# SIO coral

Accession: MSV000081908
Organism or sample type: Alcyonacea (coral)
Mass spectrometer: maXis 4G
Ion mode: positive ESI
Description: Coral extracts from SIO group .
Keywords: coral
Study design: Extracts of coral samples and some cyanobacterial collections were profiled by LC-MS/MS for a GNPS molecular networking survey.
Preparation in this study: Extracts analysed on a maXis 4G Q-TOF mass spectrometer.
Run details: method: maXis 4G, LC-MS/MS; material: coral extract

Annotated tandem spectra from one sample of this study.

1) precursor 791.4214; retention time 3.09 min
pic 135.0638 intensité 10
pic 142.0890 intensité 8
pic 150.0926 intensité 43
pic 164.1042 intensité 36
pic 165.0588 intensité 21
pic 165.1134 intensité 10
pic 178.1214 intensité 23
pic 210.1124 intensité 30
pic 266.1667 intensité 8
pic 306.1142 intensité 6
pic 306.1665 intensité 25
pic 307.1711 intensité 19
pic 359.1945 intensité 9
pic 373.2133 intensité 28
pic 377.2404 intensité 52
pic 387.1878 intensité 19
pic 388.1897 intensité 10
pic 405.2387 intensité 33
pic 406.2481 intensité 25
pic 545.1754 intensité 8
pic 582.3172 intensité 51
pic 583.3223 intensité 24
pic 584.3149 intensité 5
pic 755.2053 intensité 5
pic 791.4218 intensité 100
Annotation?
Likely formula C43H58N4O10 ([M+H]+, ion C43H59N4O10+). Confidence 0.93.
Annotated peaks: 791.4218 C43H59N4O10+ precursor; 545.1754 C29H27N3O8+•; 406.2481 C25H32N3O2+; 405.2387 C22H33N2O5+; 377.2404 C21H33N2O4+; 359.1945 C20H27N2O4+; 306.1142 C7H20N3O10+; 266.1667 C19H22O+•; 210.1124 C11H16NO3+; 178.1214 C11H16NO+; 165.1134 C8H13N4+

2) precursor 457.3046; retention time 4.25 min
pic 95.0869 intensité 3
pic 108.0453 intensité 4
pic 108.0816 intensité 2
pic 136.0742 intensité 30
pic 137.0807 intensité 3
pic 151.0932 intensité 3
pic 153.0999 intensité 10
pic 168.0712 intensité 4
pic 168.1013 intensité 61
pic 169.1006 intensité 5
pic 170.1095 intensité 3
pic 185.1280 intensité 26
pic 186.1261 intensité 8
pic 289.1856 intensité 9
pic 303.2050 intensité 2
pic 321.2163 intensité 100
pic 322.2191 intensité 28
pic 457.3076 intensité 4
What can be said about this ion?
Likely formula C27H40N2O4 ([M+H]+, ion C27H41N2O4+). Likely class: Carboxylic acids and derivatives. Confidence 0.95.
Chance of each structure for C27H40N2O4 [M+H]+: 50% Doscadenamide A, C#CCCCCC(C)C(=O)NCCCCC1C(OC)=CC(=O)N1C(=O)C(C)CCCCC#C; 6% C#CCCCCC(C)C(=O)NCCCCC1C(=O)C=C(OC)N1C(=O)C(C)CCCCC#C; 44% other
Annotated peaks: 457.3076 C27H41N2O4+ precursor; 321.2163 C18H29N2O3+; 185.1280 C9H17N2O2+; 169.1006 C13H13+; 168.1013 C9H14NO2+

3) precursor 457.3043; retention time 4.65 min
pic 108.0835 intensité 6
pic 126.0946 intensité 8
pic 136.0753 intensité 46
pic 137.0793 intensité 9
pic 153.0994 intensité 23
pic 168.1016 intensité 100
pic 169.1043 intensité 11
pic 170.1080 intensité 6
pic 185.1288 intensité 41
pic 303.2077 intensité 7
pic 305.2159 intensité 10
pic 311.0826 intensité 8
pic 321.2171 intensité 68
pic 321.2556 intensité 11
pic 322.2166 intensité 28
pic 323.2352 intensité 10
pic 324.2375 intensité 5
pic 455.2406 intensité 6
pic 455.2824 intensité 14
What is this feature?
Likely formula C27H40N2O4 ([M+H]+, ion C27H41N2O4+). Confidence 0.93.
Chance of each structure for C27H40N2O4 [M+H]+: 50% Doscadenamide A, C#CCCCCC(C)C(=O)NCCCCC1C(OC)=CC(=O)N1C(=O)C(C)CCCCC#C; 6% C#CCCCCC(C)C(=O)NCCCCC1C(=O)C=C(OC)N1C(=O)C(C)CCCCC#C; 44% other
Annotated peaks: 323.2352 C23H31O+; 322.2166 C22H28NO+; 321.2556 C24H33+; 321.2171 C18H29N2O3+; 185.1288 C9H17N2O2+; 168.1016 C9H14NO2+; 136.0753 C8H10NO+

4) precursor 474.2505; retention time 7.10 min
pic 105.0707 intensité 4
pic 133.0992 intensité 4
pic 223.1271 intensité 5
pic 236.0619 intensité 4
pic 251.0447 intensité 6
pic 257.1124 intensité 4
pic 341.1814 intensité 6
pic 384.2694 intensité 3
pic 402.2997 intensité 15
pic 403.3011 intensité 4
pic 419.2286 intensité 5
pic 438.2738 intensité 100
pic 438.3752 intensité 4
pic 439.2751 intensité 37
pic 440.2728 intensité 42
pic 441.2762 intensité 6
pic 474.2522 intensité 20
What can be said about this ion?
Likely formula C23H43Cl2NO3 ([M+Na]+, ion C23H43Cl2NNaO3+). This ion alone may not settle the call. Confidence 0.92.
Annotated peaks: 474.2522 C23H43Cl2NNaO3+ precursor; 438.2738 C23H42ClNNaO3+ (HCl lost)

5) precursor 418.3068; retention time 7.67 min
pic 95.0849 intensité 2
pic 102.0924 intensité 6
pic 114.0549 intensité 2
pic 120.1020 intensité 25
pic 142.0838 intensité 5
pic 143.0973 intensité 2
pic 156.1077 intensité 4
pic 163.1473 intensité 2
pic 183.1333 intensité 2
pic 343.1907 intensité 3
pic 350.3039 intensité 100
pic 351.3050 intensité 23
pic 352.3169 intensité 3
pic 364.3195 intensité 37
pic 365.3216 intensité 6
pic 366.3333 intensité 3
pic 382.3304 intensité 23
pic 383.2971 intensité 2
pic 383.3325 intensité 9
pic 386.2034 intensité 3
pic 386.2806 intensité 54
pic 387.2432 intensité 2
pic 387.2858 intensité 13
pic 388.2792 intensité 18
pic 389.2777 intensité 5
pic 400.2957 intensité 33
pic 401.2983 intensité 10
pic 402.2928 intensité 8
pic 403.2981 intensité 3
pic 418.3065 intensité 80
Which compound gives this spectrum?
Likely formula C23H44ClNO3 ([M+H]+, ion C23H45ClNO3+). Confidence 0.99.
Chance of each structure for C23H44ClNO3 [M+H]+: 10% Columbamide H, CCCCCCCCC(Cl)CCCCC=CCCC(=O)N(C)C(CO)COC; 90% other
Annotated peaks: 418.3065 C23H45ClNO3+ precursor; 400.2957 C23H43ClNO2+ (H2O lost); 386.2806 C22H41ClNO2+ (CH4O lost); 382.3304 C23H44NO3+ (HCl lost); 364.3195 C23H42NO2+ (H3ClO lost); 350.3039 C22H40NO2+ (CH5ClO lost); 120.1020 C5H14NO2+

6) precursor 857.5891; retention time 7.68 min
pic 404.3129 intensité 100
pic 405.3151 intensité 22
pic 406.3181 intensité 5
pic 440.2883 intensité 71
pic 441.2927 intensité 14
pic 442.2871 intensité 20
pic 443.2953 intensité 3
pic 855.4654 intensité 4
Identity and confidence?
Likely formula C23H44ClNO3 ([2M+Na]+, ion C46H88Cl2N2NaO6+). This ion alone may not settle the call. Confidence 0.92.
Annotated peaks: 442.2871 C28H41ClNO+; 440.2883 C23H44ClNNaO3+

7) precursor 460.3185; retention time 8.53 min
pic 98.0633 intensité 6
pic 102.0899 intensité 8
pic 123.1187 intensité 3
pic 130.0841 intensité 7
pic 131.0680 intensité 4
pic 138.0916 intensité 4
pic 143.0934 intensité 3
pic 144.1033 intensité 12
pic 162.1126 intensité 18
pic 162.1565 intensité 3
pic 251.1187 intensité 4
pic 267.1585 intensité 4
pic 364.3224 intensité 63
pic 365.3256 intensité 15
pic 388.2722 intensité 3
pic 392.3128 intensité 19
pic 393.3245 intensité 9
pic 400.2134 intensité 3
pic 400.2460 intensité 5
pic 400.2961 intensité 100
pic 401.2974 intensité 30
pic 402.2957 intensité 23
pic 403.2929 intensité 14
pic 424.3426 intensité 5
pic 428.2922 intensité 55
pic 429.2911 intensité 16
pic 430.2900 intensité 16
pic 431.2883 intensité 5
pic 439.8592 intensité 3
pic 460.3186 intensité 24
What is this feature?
Likely formula C25H46ClNO4 ([M+H]+, ion C25H47ClNO4+). Confidence 0.95.
Chance of each structure for C25H46ClNO4 [M+H]+: 9% CCCCCCCCC(Cl)CCCCC=CCCC(=O)N(C)C(COC)COC(C)=O (in silico); 3% CCCCCCCC(Cl)CCCCC=CCCCC(=O)N(C)C(COC)COC(C)=O (in silico); 88% other
Annotated peaks: 460.3186 C25H47ClNO4+ precursor; 428.2922 C24H43ClNO3+ (CH4O lost); 424.3426 C25H46NO4+ (HCl lost); 400.2961 C23H43ClNO2+ (C2H4O2 lost); 392.3128 C24H42NO3+ (CH5ClO lost); 251.1187 C15H20ClO+; 162.1126 C7H16NO3+; 138.0916 C8H12NO+

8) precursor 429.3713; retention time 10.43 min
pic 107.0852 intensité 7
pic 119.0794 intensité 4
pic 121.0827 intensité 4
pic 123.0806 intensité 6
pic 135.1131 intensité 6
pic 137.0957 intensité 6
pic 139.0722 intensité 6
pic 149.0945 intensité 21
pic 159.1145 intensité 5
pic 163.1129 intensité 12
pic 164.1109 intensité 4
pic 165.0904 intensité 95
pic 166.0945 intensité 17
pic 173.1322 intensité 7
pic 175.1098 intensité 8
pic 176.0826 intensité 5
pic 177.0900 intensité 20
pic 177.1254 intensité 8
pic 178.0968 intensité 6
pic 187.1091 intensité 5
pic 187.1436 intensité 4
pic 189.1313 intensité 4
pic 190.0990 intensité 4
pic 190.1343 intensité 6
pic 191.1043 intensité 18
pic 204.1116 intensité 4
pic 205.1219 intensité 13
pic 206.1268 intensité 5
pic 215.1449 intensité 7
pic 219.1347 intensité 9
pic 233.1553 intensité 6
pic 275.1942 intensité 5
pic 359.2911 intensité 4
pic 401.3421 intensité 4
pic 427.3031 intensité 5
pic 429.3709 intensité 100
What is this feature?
The ion is C29H49O2+. Confidence 0.99.
Annotated peaks: 429.3709 C29H49O2+ precursor; 401.3421 C27H45O2+ (C2H4 lost); 205.1219 C13H17O2+; 177.0900 C11H13O2+; 173.1322 C13H17+; 165.0904 C10H13O2+; 137.0957 C9H13O+; 123.0806 C8H11O+; 107.0852 C8H11+

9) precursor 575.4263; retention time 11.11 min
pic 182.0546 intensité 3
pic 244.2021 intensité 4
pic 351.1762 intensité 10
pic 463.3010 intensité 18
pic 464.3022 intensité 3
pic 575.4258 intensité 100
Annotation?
The ion is C33H60NaO6+. Confidence 0.93.
Annotated peaks: 575.4258 C33H60NaO6+ precursor; 463.3010 C25H44NaO6+; 351.1762 C17H28NaO6+

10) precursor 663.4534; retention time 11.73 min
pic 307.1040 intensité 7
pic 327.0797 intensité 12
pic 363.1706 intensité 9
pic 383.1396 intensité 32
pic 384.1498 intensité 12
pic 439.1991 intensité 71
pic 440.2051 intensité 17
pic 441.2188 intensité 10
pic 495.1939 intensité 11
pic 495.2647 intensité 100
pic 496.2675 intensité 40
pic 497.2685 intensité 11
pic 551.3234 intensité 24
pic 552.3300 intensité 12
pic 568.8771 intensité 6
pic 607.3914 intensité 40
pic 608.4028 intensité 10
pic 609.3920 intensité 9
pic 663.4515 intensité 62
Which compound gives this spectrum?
Putatively Tris(2,4-di-tert-butylphenyl)phosphate (C42H63O4P, [M+H]+): CC(C)(C)c1cc(C(C)(C)C)ccc1OP(=O)(Oc1ccc(C(C)(C)C)cc1C(C)(C)C)Oc1ccc(C(C)(C)C)cc1C(C)(C)C Stereochemistry is not determined.
Annotated peaks: 663.4515 C42H64O4P+ precursor; 607.3914 C38H56O4P+ (C4H8 lost); 495.2647 C30H40O4P+; 383.1396 C22H24O4P+
